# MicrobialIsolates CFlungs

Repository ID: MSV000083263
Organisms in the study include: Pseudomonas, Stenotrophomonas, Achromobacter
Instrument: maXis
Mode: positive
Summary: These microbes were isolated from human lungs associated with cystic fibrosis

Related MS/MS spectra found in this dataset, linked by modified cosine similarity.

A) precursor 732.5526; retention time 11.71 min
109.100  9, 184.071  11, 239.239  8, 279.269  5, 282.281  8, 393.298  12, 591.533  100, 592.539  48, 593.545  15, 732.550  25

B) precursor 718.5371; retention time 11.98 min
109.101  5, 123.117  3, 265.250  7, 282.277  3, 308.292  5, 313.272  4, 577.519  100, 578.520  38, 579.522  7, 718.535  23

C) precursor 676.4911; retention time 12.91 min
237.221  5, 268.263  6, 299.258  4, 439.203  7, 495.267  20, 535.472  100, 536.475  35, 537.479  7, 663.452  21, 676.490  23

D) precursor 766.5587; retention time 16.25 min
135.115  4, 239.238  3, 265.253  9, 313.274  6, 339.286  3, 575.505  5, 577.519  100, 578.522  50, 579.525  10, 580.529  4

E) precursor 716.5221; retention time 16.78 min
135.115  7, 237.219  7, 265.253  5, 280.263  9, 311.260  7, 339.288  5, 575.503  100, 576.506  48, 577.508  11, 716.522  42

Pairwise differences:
B vs E: delta m/z 2.015, +H2
E vs C: delta m/z 40.031, +C3H4
D vs B: delta m/z 48.022, +CH4O2
A vs B: delta m/z 14.016, +CH2

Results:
E: Fragment formulas: 575.503 C37H67O4+, 280.263 C18H34NO+, 237.219 C16H29O+. [M+H]+ of PE 34:2, C39H74NO8P (rule-based lipid annotation). Sum composition; the individual chains are not resolved.
B: Fragment formulas: 577.519 C37H69O4+, 265.250 C18H33O+, 109.101 C8H13+. PE 34:1, C39H76NO8P, [M+H]+; phosphatidylethanolamine by its class-specific fragments.
C: Level 3: PE 31:1 | C36H70NO8P | [M+H]+. Only the total of carbons and double bonds is known.
D: The ion is C40H81NO10P+. Class: Glycerophospholipids.
A: The ion is C40H79NO8P+. Class: Glycerophospholipids.
